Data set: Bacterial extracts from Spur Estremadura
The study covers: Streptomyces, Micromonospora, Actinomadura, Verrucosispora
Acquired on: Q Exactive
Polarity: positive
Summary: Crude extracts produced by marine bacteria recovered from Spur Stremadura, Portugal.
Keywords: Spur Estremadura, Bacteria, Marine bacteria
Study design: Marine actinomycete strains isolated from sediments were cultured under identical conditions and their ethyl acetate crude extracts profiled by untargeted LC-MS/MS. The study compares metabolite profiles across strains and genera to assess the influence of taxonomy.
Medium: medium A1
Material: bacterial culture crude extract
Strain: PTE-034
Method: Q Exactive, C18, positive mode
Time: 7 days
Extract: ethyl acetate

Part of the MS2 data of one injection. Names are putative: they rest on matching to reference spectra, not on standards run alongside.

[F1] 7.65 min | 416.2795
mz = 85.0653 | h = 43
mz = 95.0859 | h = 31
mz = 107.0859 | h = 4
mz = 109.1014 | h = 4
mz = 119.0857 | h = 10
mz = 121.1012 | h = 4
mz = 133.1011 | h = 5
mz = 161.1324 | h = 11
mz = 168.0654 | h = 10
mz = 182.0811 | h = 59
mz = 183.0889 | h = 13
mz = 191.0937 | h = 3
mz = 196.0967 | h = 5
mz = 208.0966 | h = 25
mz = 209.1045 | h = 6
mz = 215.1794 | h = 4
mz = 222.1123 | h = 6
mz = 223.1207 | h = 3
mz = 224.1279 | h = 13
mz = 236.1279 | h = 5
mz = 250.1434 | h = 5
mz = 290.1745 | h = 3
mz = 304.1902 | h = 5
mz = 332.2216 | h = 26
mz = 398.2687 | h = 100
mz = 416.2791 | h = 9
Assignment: C25H37NO4, [M+H]+: Piericidin-A1-CD or an isomer (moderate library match). CC=C(C)C(O)C(C)C=C(C)C=CCC(C)=CCc1[nH]c(OC)c(OC)c(=O)c1C. Compound class: Lipids and lipid-like molecules / Prenol lipids.
Assigned peaks: 416.2791 C25H38NO4+ (precursor); 398.2687 C25H36NO3+ (H2O lost); 332.2216 C20H30NO3+ (C5H8O lost); 304.1902 C18H26NO3+; 290.1745 C17H24NO3+; 250.1434 C14H20NO3+; 236.1279 C13H18NO3+; 224.1279 C12H18NO3+; 222.1123 C12H16NO3+; 215.1794 C16H23+; 208.0966 C11H14NO3+; 196.0967 C10H14NO3+; 182.0811 C9H12NO3+; 168.0654 C8H10NO3+; 161.1324 C12H17+; 133.1011 C10H13+; 121.1012 C9H13+; 119.0857 C9H11+; 109.1014 C8H13+; 107.0859 C8H11+

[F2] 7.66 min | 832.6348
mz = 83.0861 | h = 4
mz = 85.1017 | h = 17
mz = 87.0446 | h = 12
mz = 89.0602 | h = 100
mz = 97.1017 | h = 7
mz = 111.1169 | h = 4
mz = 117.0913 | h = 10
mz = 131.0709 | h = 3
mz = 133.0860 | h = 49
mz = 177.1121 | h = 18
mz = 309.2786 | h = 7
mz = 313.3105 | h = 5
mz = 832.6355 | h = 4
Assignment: Ion C42H90NO14+, likely [M+NH4]+ of C42H86O14; structure open. Class: Organooxygen compounds. Confidence 0.96.
Ranked candidates for C42H86O14 [M+NH4]+: CCCCCCCCCCCCCCCCOCCOCCOCCOCCOCCOCCOCCOCCOCCOCCOCCOCCOCCO (30%); not listed (70%)
Assigned peaks: 832.6355 C42H90NO14+ (precursor); 313.3105 C20H41O2+; 309.2786 C20H37O2+; 177.1121 C8H17O4+; 133.0860 C6H13O3+; 117.0913 C6H13O2+; 97.1017 C7H13+; 89.0602 C4H9O2+; 87.0446 C4H7O2+; 85.1017 C6H13+; 83.0861 C6H11+

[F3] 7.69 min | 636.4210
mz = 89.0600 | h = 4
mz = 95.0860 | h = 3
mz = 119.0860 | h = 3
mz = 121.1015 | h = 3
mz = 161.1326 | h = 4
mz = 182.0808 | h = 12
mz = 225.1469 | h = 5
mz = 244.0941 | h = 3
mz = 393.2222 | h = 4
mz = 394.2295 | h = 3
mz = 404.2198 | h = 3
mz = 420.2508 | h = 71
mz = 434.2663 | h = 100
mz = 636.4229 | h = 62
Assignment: Not annotated.

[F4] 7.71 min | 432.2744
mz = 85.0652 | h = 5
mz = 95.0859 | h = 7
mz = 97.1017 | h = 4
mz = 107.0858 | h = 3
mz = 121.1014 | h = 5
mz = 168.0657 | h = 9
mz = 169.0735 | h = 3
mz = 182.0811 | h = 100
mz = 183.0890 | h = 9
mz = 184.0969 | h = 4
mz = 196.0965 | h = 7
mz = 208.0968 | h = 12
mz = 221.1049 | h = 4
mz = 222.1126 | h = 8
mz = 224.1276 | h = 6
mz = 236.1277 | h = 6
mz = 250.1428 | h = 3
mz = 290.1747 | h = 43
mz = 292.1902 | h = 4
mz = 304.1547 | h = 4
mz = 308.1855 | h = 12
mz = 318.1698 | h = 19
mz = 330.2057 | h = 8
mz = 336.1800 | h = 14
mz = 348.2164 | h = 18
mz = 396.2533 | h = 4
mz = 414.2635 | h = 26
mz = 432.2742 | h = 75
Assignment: Ion formula C25H38NO5+; adduct and structure open. Confidence 1.00.
Assigned peaks: 432.2742 C25H38NO5+ (precursor); 414.2635 C25H36NO4+ (H2O lost); 396.2533 C25H34NO3+ (2 H2O lost); 348.2164 C20H30NO4+ (C5H8O lost); 336.1800 C18H26NO5+ (C7H12 lost); 330.2057 C20H28NO3+; 318.1698 C18H24NO4+; 308.1855 C17H26NO4+; 292.1902 C17H26NO3+; 290.1747 C17H24NO3+; 236.1277 C13H18NO3+; 224.1276 C12H18NO3+; 222.1126 C12H16NO3+; 208.0968 C11H14NO3+; 196.0965 C10H14NO3+; 182.0811 C9H12NO3+; 168.0657 C8H10NO3+; 121.1014 C9H13+; 95.0859 C7H11+; 85.0652 C5H9O+

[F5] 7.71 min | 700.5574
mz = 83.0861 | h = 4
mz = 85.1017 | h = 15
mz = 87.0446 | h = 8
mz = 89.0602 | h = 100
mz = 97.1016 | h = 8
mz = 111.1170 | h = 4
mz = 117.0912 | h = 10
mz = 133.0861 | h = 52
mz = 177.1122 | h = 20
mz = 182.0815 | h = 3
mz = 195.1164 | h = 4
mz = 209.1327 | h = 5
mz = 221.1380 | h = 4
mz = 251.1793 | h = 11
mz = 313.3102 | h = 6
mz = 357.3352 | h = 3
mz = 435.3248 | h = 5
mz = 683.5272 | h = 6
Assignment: Ion C36H78NO11+, likely [M+NH4]+ of C36H74O11; structure open. Class: Organooxygen compounds. Confidence 0.95.
Ranked candidates for C36H74O11 [M+NH4]+: CCCCCCCCCCCCCCCCOCCOCCOCCOCCOCCOCCOCCOCCOCCOCCO (50%); not listed (50%)
Assigned peaks: 683.5272 C36H75O11+ (NH3 lost); 313.3102 C20H41O2+; 251.1793 C19H23+; 221.1380 C10H21O5+; 209.1327 C16H17+; 177.1122 C8H17O4+; 133.0861 C6H13O3+; 117.0912 C6H13O2+; 97.1016 C7H13+; 89.0602 C4H9O2+; 87.0446 C4H7O2+; 85.1017 C6H13+

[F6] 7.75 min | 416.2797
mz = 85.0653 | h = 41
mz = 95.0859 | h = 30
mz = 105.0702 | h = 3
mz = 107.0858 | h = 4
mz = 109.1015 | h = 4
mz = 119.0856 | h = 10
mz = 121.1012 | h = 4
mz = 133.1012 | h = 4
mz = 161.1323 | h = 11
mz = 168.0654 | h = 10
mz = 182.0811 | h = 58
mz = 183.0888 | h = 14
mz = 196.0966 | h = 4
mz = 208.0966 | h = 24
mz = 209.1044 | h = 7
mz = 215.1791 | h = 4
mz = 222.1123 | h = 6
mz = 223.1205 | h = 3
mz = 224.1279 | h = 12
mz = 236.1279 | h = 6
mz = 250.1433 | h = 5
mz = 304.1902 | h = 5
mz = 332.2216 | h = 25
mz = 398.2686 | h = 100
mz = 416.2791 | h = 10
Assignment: Level 3: C25H37NO4 | [M+H]+ | Piericidin-A1-CD or isomer | CC=C(C)C(O)C(C)C=C(C)C=CCC(C)=CCc1[nH]c(OC)c(OC)c(=O)c1C. Belongs to Prenol lipids.
Assigned peaks: 416.2791 C25H38NO4+ (precursor); 398.2686 C25H36NO3+ (H2O lost); 332.2216 C20H30NO3+ (C5H8O lost); 304.1902 C18H26NO3+; 250.1433 C14H20NO3+; 236.1279 C13H18NO3+; 224.1279 C12H18NO3+; 222.1123 C12H16NO3+; 215.1791 C16H23+; 208.0966 C11H14NO3+; 196.0966 C10H14NO3+; 182.0811 C9H12NO3+; 168.0654 C8H10NO3+; 161.1323 C12H17+; 133.1012 C10H13+; 121.1012 C9H13+; 119.0856 C9H11+; 109.1015 C8H13+; 107.0858 C8H11+

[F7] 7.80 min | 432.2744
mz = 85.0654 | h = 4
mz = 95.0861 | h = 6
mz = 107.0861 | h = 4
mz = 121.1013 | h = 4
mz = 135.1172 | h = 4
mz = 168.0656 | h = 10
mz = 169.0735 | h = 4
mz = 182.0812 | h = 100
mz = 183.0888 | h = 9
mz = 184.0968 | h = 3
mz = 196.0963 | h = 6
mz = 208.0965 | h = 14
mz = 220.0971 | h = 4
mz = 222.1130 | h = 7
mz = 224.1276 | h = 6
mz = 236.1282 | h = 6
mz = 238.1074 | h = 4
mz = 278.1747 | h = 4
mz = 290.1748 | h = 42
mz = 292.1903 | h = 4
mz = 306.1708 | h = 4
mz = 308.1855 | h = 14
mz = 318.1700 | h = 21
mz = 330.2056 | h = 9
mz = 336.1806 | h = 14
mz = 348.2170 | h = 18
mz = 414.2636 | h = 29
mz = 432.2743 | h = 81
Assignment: Ion formula C25H38NO5+; adduct and structure open. Confidence 1.00.
Assigned peaks: 432.2743 C25H38NO5+ (precursor); 414.2636 C25H36NO4+ (H2O lost); 348.2170 C20H30NO4+ (C5H8O lost); 336.1806 C18H26NO5+ (C7H12 lost); 330.2056 C20H28NO3+; 318.1700 C18H24NO4+; 308.1855 C17H26NO4+; 292.1903 C17H26NO3+; 290.1748 C17H24NO3+; 236.1282 C13H18NO3+; 224.1276 C12H18NO3+; 222.1130 C12H16NO3+; 208.0965 C11H14NO3+; 196.0963 C10H14NO3+; 182.0812 C9H12NO3+; 168.0656 C8H10NO3+; 107.0861 C8H11+; 95.0861 C7H11+; 85.0654 C5H9O+

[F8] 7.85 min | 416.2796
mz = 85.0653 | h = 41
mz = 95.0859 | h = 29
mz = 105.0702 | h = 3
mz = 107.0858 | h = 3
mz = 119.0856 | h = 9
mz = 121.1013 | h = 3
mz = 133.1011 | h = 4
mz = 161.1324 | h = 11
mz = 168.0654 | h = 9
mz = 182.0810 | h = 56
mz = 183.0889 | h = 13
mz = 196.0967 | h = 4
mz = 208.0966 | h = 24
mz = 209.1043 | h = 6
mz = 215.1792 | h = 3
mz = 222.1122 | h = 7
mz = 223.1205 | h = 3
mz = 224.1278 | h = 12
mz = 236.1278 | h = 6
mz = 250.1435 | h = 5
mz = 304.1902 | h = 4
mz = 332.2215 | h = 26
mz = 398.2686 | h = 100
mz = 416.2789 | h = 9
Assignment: [M+H]+ of C25H37NO4. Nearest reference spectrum Piericidin-A1-CD, CC=C(C)C(O)C(C)C=C(C)C=CCC(C)=CCc1[nH]c(OC)c(OC)c(=O)c1C; the fit is partial, so an isomer is as likely. (Prenol lipids).
Assigned peaks: 416.2789 C25H38NO4+ (precursor); 398.2686 C25H36NO3+ (H2O lost); 332.2215 C20H30NO3+ (C5H8O lost); 304.1902 C18H26NO3+; 250.1435 C14H20NO3+; 236.1278 C13H18NO3+; 224.1278 C12H18NO3+; 222.1122 C12H16NO3+; 215.1792 C16H23+; 208.0966 C11H14NO3+; 196.0967 C10H14NO3+; 182.0810 C9H12NO3+; 168.0654 C8H10NO3+; 161.1324 C12H17+; 133.1011 C10H13+; 121.1013 C9H13+; 119.0856 C9H11+; 107.0858 C8H11+

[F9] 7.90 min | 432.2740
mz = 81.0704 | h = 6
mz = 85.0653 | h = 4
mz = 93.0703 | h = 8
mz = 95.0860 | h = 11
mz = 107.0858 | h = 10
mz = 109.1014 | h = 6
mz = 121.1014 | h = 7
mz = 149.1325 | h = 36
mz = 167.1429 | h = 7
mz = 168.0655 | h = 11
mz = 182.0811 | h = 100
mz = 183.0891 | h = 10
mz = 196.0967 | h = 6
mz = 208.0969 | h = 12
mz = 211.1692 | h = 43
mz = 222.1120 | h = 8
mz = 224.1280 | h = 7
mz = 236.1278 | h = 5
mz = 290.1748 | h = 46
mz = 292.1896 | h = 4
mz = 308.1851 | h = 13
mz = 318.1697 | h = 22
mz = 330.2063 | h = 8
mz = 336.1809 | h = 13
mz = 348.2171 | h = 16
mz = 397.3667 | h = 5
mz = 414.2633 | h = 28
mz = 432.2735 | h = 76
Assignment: Ion C25H38NO5+, likely [M+H]+ of C25H37NO5; structure open. Confidence 0.91.
Assigned peaks: 432.2735 C25H38NO5+ (precursor); 414.2633 C25H36NO4+ (H2O lost); 348.2171 C20H30NO4+ (C5H8O lost); 336.1809 C18H26NO5+ (C7H12 lost); 330.2063 C20H28NO3+; 318.1697 C18H24NO4+; 308.1851 C17H26NO4+; 292.1896 C17H26NO3+; 290.1748 C17H24NO3+; 236.1278 C13H18NO3+; 224.1280 C12H18NO3+; 222.1120 C12H16NO3+; 211.1692 C13H23O2+; 208.0969 C11H14NO3+; 196.0967 C10H14NO3+; 182.0811 C9H12NO3+; 168.0655 C8H10NO3+; 167.1429 C11H19O+; 149.1325 C11H17+; 121.1014 C9H13+; 109.1014 C8H13+; 107.0858 C8H11+; 95.0860 C7H11+; 93.0703 C7H9+; 85.0653 C5H9O+; 81.0704 C6H9+

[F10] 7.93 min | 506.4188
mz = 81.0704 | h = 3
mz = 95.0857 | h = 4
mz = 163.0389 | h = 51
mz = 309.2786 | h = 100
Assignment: Unknown.

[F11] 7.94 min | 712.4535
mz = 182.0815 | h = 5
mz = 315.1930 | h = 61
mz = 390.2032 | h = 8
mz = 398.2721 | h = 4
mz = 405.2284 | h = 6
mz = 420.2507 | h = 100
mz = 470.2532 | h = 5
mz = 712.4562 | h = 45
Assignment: No annotation.

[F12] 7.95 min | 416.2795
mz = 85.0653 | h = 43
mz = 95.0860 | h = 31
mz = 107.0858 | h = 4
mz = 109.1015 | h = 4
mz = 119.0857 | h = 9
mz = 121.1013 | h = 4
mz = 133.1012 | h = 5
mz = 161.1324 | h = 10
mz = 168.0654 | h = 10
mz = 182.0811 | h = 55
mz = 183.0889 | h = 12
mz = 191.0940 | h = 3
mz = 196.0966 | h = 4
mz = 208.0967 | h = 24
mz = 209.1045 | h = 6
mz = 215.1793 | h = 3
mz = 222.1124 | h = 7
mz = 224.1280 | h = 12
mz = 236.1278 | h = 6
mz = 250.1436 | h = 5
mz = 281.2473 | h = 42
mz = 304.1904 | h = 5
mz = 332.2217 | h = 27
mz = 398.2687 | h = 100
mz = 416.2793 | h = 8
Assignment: Level 3: C25H37NO4 | [M+H]+ | Piericidin-A1-CD or isomer | O(C)c1c(OC)[nH]c(CC=C(C)CC=CC(C)=CC(C)C(O)C(C)=CC)c(C)c1=O. Compound class: Lipids and lipid-like molecules / Prenol lipids.
Assigned peaks: 416.2793 C25H38NO4+ (precursor); 398.2687 C25H36NO3+ (H2O lost); 332.2217 C20H30NO3+ (C5H8O lost); 304.1904 C18H26NO3+; 250.1436 C14H20NO3+; 236.1278 C13H18NO3+; 224.1280 C12H18NO3+; 222.1124 C12H16NO3+; 215.1793 C16H23+; 208.0967 C11H14NO3+; 196.0966 C10H14NO3+; 182.0811 C9H12NO3+; 168.0654 C8H10NO3+; 161.1324 C12H17+; 133.1012 C10H13+; 121.1013 C9H13+; 119.0857 C9H11+; 109.1015 C8H13+; 107.0858 C8H11+

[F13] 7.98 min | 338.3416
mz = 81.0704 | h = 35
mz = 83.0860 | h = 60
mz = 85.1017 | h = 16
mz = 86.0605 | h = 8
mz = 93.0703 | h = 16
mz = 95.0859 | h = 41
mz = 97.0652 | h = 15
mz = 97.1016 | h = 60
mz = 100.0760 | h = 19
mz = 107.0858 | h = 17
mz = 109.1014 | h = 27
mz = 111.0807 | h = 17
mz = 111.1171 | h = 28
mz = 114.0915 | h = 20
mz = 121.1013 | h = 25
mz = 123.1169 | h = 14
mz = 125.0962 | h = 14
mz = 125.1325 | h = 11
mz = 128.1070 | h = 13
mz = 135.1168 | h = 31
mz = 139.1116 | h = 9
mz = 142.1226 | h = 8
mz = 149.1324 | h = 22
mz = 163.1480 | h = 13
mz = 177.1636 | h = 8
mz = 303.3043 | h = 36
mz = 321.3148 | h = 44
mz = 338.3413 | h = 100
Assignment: Ion formula C22H44NO+; adduct and structure open. Class: Fatty Acyls. May be an in-source fragment. Confidence 1.00.
Assigned peaks: 338.3413 C22H44NO+ (precursor); 321.3148 C22H41O+ (NH3 lost); 303.3043 C22H39+ (H2O + NH3 lost); 177.1636 C13H21+; 163.1480 C12H19+; 149.1324 C11H17+; 142.1226 C8H16NO+; 139.1116 C9H15O+; 135.1168 C10H15+; 128.1070 C7H14NO+; 125.1325 C9H17+; 125.0962 C8H13O+; 123.1169 C9H15+; 121.1013 C9H13+; 114.0915 C6H12NO+; 111.1171 C8H15+; 111.0807 C7H11O+; 109.1014 C8H13+; 107.0858 C8H11+; 100.0760 C5H10NO+; 97.1016 C7H13+; 97.0652 C6H9O+; 95.0859 C7H11+; 93.0703 C7H9+; 86.0605 C4H8NO+; 85.1017 C6H13+; 83.0860 C6H11+; 81.0704 C6H9+

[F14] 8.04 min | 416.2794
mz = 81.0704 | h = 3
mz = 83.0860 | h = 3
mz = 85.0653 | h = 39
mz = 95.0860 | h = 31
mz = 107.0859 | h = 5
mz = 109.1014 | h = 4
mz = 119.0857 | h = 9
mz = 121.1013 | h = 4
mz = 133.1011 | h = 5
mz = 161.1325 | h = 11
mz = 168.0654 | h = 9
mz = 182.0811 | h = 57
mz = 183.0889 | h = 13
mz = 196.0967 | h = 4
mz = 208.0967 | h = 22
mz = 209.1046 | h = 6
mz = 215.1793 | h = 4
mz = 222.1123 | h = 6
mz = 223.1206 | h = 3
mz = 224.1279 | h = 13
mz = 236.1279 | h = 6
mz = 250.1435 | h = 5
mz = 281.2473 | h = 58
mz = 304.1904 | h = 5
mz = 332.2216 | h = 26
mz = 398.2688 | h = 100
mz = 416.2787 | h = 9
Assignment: [M+H]+ of C25H37NO4. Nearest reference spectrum Piericidin-A1-CD, CC=C(C)C(O)C(C)C=C(C)C=CCC(C)=CCc1[nH]c(OC)c(OC)c(=O)c1C; the fit is partial, so an isomer is as likely. Compound class: Lipids and lipid-like molecules > Prenol lipids.
Assigned peaks: 416.2787 C25H38NO4+ (precursor); 398.2688 C25H36NO3+ (H2O lost); 332.2216 C20H30NO3+ (C5H8O lost); 304.1904 C18H26NO3+; 250.1435 C14H20NO3+; 236.1279 C13H18NO3+; 224.1279 C12H18NO3+; 222.1123 C12H16NO3+; 215.1793 C16H23+; 208.0967 C11H14NO3+; 196.0967 C10H14NO3+; 182.0811 C9H12NO3+; 168.0654 C8H10NO3+; 161.1325 C12H17+; 133.1011 C10H13+; 121.1013 C9H13+; 119.0857 C9H11+; 109.1014 C8H13+; 107.0859 C8H11+

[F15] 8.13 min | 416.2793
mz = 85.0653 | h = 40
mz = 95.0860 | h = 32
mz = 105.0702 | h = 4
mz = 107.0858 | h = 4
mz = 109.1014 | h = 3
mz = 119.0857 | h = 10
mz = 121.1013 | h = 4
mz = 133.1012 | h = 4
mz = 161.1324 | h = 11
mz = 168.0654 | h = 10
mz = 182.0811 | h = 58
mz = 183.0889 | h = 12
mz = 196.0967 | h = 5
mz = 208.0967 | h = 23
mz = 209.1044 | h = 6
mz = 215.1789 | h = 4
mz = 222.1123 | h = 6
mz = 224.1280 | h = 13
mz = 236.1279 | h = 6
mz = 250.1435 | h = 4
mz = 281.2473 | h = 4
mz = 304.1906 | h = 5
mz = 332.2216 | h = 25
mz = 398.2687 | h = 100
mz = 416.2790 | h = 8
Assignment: Level 3: C25H37NO4 | [M+H]+ | Piericidin-A1-CD or isomer | CC=C(C)C(O)C(C)C=C(C)C=CCC(C)=CCc1[nH]c(OC)c(OC)c(=O)c1C. Class: Prenol lipids.
Assigned peaks: 416.2790 C25H38NO4+ (precursor); 398.2687 C25H36NO3+ (H2O lost); 332.2216 C20H30NO3+ (C5H8O lost); 304.1906 C18H26NO3+; 250.1435 C14H20NO3+; 236.1279 C13H18NO3+; 224.1280 C12H18NO3+; 222.1123 C12H16NO3+; 215.1789 C16H23+; 208.0967 C11H14NO3+; 196.0967 C10H14NO3+; 182.0811 C9H12NO3+; 168.0654 C8H10NO3+; 161.1324 C12H17+; 133.1012 C10H13+; 121.1013 C9H13+; 119.0857 C9H11+; 109.1014 C8H13+; 107.0858 C8H11+

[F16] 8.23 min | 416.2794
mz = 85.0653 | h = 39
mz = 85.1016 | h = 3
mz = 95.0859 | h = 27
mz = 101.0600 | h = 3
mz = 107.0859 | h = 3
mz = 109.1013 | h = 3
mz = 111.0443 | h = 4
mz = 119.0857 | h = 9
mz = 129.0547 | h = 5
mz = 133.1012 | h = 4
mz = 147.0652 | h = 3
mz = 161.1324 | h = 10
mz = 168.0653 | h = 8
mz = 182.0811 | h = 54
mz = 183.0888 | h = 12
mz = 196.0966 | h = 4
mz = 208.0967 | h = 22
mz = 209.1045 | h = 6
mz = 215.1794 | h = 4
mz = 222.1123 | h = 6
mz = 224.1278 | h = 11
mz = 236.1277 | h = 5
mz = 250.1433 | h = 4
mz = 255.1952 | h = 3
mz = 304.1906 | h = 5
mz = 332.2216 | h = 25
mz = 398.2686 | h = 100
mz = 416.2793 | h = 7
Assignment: [M+H]+ of C25H37NO4. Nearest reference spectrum Piericidin-A1-CD, C(Cc1[nH]c(OC)c(OC)c(=O)c1C)=C(C)CC=CC(C)=CC(C)C(O)C(C)=CC; the fit is partial, so an isomer is as likely. Class: Lipids and lipid-like molecules > Prenol lipids.
Assigned peaks: 416.2793 C25H38NO4+ (precursor); 398.2686 C25H36NO3+ (H2O lost); 332.2216 C20H30NO3+ (C5H8O lost); 304.1906 C18H26NO3+; 250.1433 C14H20NO3+; 236.1277 C13H18NO3+; 224.1278 C12H18NO3+; 222.1123 C12H16NO3+; 215.1794 C16H23+; 208.0967 C11H14NO3+; 196.0966 C10H14NO3+; 182.0811 C9H12NO3+; 168.0653 C8H10NO3+; 161.1324 C12H17+; 133.1012 C10H13+; 119.0857 C9H11+; 109.1013 C8H13+; 107.0859 C8H11+

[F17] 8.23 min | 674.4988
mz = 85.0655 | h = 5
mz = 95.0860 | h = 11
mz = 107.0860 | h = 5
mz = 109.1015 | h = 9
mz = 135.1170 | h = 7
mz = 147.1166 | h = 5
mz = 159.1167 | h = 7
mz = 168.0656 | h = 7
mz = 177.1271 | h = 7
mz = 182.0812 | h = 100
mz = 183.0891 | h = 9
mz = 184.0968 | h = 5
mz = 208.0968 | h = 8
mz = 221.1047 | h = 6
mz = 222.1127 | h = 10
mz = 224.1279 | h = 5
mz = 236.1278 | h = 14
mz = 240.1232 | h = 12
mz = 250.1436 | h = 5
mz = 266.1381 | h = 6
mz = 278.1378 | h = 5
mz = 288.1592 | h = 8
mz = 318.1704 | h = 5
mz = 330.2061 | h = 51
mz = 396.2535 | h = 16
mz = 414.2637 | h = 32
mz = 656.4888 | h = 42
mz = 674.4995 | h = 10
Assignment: Ion C40H68NO7+, likely [M+H]+ of C40H67NO7; structure open. Confidence 0.80.
Assigned peaks: 674.4995 C40H68NO7+ (precursor); 656.4888 C40H66NO6+ (H2O lost); 414.2637 C25H36NO4+; 396.2535 C22H36O6+•; 330.2061 C20H28NO3+; 318.1704 C18H24NO4+; 288.1592 C17H22NO3+; 278.1378 C15H20NO4+; 266.1381 C14H20NO4+; 250.1436 C14H20NO3+; 240.1232 C12H18NO4+; 236.1278 C13H18NO3+; 224.1279 C12H18NO3+; 222.1127 C12H16NO3+; 208.0968 C11H14NO3+; 184.0968 C9H14NO3+; 182.0812 C9H12NO3+; 177.1271 C12H17O+; 168.0656 C8H10NO3+; 159.1167 C12H15+; 147.1166 C11H15+; 135.1170 C10H15+; 109.1015 C8H13+; 107.0860 C8H11+; 95.0860 C7H11+; 85.0655 C5H9O+

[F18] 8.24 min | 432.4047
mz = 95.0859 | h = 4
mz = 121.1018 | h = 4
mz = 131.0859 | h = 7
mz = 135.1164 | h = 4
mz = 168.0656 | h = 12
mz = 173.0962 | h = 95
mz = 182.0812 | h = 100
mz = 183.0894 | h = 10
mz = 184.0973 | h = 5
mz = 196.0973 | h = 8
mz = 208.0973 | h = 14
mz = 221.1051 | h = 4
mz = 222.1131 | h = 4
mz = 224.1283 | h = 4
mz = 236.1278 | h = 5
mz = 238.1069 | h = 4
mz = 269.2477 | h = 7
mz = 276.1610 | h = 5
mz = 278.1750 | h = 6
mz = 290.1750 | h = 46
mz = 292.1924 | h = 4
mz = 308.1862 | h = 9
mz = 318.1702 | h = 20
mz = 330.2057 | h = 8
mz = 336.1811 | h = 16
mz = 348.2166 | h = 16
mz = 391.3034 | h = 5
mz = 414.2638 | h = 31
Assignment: No confident match or formula.

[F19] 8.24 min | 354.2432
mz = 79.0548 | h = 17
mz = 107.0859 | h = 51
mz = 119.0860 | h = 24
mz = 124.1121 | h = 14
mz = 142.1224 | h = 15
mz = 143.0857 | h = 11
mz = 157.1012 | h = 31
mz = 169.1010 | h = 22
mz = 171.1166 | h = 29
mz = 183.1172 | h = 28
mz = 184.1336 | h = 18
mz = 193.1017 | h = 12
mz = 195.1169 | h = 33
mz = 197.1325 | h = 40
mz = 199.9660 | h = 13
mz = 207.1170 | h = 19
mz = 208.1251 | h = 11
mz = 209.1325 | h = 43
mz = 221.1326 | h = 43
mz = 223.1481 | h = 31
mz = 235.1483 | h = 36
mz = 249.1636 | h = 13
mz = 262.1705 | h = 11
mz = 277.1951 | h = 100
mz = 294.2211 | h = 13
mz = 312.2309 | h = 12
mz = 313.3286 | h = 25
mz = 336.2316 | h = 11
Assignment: Ion formula C23H32NO2+; adduct and structure open. Confidence 1.00.
Assigned peaks: 336.2316 C23H30NO+ (H2O lost); 312.2309 C21H30NO+ (C2H2O lost); 294.2211 C21H28N+ (C2H4O2 lost); 277.1951 C21H25+ (C2H7NO2 lost); 262.1705 C20H22+•; 249.1636 C19H21+; 235.1483 C18H19+; 223.1481 C17H19+; 221.1326 C17H17+; 209.1325 C16H17+; 208.1251 C16H16+•; 207.1170 C16H15+; 197.1325 C15H17+; 195.1169 C15H15+; 193.1017 C15H13+; 184.1336 C10H18NO2+; 183.1172 C14H15+; 171.1166 C13H15+; 169.1010 C13H13+; 157.1012 C12H13+; 143.0857 C11H11+; 142.1224 C8H16NO+; 124.1121 C8H14N+; 119.0860 C9H11+; 107.0859 C8H11+; 79.0548 C6H7+

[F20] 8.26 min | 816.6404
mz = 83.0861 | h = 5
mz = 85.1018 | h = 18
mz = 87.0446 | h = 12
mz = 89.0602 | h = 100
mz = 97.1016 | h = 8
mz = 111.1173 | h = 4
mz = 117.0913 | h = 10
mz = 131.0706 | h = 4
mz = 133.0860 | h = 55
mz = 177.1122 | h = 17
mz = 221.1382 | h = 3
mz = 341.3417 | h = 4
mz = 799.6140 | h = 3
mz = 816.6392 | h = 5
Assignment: Ion C42H90NO13+, likely [M+NH4]+ of C42H86O13; structure open. Class: Organooxygen compounds. Confidence 0.97.
Ranked candidates for C42H86O13 [M+NH4]+: CCCCCCCCCCCCCCCCCCOCCOCCOCCOCCOCCOCCOCCOCCOCCOCCOCCOCCO (30%); not listed (70%)
Assigned peaks: 816.6392 C42H90NO13+ (precursor); 341.3417 C22H45O2+; 177.1122 C8H17O4+; 133.0860 C6H13O3+; 117.0913 C6H13O2+; 111.1173 C8H15+; 97.1016 C7H13+; 89.0602 C4H9O2+; 87.0446 C4H7O2+; 85.1018 C6H13+; 83.0861 C6H11+

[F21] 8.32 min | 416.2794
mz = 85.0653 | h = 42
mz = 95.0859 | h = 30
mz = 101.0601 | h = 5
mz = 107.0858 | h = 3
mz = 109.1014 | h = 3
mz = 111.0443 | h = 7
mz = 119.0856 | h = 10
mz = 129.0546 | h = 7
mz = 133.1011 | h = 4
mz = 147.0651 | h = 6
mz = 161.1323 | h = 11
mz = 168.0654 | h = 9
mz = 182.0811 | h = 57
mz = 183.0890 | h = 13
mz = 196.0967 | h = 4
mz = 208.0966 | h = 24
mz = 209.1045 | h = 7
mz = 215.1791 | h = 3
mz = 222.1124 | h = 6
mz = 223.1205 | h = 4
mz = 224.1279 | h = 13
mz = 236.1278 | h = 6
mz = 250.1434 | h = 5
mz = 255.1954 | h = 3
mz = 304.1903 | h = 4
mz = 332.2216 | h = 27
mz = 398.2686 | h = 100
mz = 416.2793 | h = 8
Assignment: C25H37NO4, [M+H]+: Piericidin-A1-CD or an isomer (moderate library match). CC=C(C)C(O)C(C)C=C(C)C=CCC(C)=CCc1[nH]c(OC)c(OC)c(=O)c1C. Compound class: Lipids and lipid-like molecules > Prenol lipids.
Assigned peaks: 416.2793 C25H38NO4+ (precursor); 398.2686 C25H36NO3+ (H2O lost); 332.2216 C20H30NO3+ (C5H8O lost); 304.1903 C18H26NO3+; 250.1434 C14H20NO3+; 236.1278 C13H18NO3+; 224.1279 C12H18NO3+; 222.1124 C12H16NO3+; 215.1791 C16H23+; 208.0966 C11H14NO3+; 196.0967 C10H14NO3+; 182.0811 C9H12NO3+; 168.0654 C8H10NO3+; 161.1323 C12H17+; 133.1011 C10H13+; 119.0856 C9H11+; 109.1014 C8H13+; 107.0858 C8H11+

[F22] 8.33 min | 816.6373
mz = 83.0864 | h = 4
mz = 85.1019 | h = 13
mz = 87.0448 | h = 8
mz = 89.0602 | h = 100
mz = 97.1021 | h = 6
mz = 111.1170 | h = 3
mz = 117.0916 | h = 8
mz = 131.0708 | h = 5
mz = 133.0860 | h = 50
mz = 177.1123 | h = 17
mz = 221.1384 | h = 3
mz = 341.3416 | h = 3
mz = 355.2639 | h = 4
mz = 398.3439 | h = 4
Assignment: Ion C42H90NO13+, likely [M+NH4]+ of C42H86O13; structure open. Class: Organooxygen compounds. Confidence 0.96.
Ranked candidates for C42H86O13 [M+NH4]+: CCCCCCCCCCCCCCCCCCOCCOCCOCCOCCOCCOCCOCCOCCOCCOCCOCCOCCO (48%); CCCCCCCCC(CCCCCCCC)COCCOCCOCCOCCOCCOCCOCCOCCOCCOCCOCCOCCO (3%); not listed (49%)
Assigned peaks: 355.2639 C24H35O2+; 177.1123 C8H17O4+; 133.0860 C6H13O3+; 131.0708 C6H11O3+; 117.0916 C6H13O2+; 97.1021 C7H13+; 89.0602 C4H9O2+; 87.0448 C4H7O2+; 85.1019 C6H13+; 83.0864 C6H11+
